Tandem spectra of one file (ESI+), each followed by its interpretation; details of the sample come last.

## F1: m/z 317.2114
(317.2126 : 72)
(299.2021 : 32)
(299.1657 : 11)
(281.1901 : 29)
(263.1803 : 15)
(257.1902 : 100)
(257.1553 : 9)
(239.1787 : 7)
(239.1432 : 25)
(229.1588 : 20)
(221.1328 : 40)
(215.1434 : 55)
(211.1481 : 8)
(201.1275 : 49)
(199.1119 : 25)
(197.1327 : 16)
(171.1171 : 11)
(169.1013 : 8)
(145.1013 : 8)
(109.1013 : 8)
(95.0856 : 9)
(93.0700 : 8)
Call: Composition C20H29O3+; not identified further. RT 527 s.
Peaks:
93.0700: C7H9+
95.0856: C7H11+
109.1013: C8H13+
145.1013: C11H13+
169.1013: C13H13+
171.1171: C13H15+
197.1327: C15H17+
199.1119: C14H15O+
201.1275: C14H17O+
211.1481: C16H19+
215.1434: C15H19O+
221.1328: C17H17+
229.1588: C16H21O+
239.1432: C17H19O+
239.1787: C18H23+
257.1902: C18H25O+
263.1803: C20H23+
281.1901: C20H25O+
317.2126: C20H29O3+ precursor

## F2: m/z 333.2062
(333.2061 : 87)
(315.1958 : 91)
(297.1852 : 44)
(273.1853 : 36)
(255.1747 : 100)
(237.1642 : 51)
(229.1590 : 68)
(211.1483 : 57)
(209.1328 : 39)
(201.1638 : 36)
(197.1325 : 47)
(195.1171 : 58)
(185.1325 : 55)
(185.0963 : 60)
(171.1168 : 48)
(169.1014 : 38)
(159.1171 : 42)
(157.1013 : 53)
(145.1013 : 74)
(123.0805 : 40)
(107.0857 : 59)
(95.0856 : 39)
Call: Composition C20H29O4+; not identified further. RT 526 s.
Peaks:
95.0856: C7H11+
107.0857: C8H11+
123.0805: C8H11O+
145.1013: C11H13+
157.1013: C12H13+
159.1171: C12H15+
169.1014: C13H13+
171.1168: C13H15+
185.0963: C13H13O+
185.1325: C14H17+
197.1325: C15H17+
201.1638: C15H21+
211.1483: C16H19+
229.1590: C16H21O+
237.1642: C18H21+
255.1747: C18H23O+
273.1853: C18H25O2+
297.1852: C20H25O2+
315.1958: C20H27O3+
333.2061: C20H29O4+ precursor

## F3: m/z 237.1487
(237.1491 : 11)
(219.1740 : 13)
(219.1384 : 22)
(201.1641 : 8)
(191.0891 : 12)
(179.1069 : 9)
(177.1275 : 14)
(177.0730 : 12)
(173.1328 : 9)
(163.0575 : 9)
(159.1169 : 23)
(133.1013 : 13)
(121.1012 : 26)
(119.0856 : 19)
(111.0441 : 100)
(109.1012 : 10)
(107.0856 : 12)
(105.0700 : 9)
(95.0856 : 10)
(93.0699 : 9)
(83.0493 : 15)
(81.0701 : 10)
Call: Composition C14H21O3+; not identified further. RT 527 s.
Peaks:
81.0701: C6H9+
83.0493: C5H7O+
93.0699: C7H9+
95.0856: C7H11+
105.0700: C8H9+
107.0856: C8H11+
109.1012: C8H13+
111.0441: C6H7O2+
119.0856: C9H11+
121.1012: C9H13+
133.1013: C10H13+
159.1169: C12H15+
173.1328: C13H17+
177.1275: C12H17O+
179.1069: C11H15O2+
219.1384: C14H19O2+
237.1491: C14H21O3+ precursor

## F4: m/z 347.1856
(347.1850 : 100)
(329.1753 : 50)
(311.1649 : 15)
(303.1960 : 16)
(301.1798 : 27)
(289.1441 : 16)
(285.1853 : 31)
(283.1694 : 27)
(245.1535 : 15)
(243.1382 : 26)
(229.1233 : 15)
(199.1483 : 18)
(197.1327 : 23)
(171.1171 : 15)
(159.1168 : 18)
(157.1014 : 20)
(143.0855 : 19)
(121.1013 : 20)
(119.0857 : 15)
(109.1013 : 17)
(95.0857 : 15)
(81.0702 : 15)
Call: Composition C20H27O5+; not identified further. RT 526 s.
Peaks:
81.0702: C6H9+
95.0857: C7H11+
109.1013: C8H13+
119.0857: C9H11+
121.1013: C9H13+
143.0855: C11H11+
157.1014: C12H13+
159.1168: C12H15+
171.1171: C13H15+
197.1327: C15H17+
199.1483: C15H19+
229.1233: C15H17O2+
243.1382: C16H19O2+
245.1535: C16H21O2+
283.1694: C19H23O2+
285.1853: C19H25O2+
289.1441: C17H21O4+
301.1798: C19H25O3+
303.1960: C19H27O3+
311.1649: C20H23O3+
329.1753: C20H25O4+
347.1850: C20H27O5+ precursor

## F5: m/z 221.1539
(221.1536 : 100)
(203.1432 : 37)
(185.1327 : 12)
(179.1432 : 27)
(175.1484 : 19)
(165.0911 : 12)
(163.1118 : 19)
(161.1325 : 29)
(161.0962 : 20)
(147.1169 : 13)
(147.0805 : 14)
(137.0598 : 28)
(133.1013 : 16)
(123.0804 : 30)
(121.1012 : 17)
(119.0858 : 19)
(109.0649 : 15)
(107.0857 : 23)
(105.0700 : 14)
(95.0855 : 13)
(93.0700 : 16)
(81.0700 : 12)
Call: Composition C14H21O2+; not identified further. RT 529 s.
Peaks:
81.0700: C6H9+
93.0700: C7H9+
95.0855: C7H11+
105.0700: C8H9+
107.0857: C8H11+
109.0649: C7H9O+
119.0858: C9H11+
121.1012: C9H13+
123.0804: C8H11O+
133.1013: C10H13+
137.0598: C8H9O2+
147.0805: C10H11O+
147.1169: C11H15+
161.0962: C11H13O+
161.1325: C12H17+
163.1118: C11H15O+
165.0911: C10H13O2+
175.1484: C13H19+
179.1432: C12H19O+
185.1327: C14H17+
203.1432: C14H19O+
221.1536: C14H21O2+ precursor

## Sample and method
Source given for the study: environmental samples
MS platform: Q Exactive
Study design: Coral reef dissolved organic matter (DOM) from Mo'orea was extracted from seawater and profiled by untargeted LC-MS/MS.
Setting: coral reef, Mo'orea
Material: seawater DOM (PPL extract)
Method: Q Exactive LC-MS/MS, PPL extract
Project: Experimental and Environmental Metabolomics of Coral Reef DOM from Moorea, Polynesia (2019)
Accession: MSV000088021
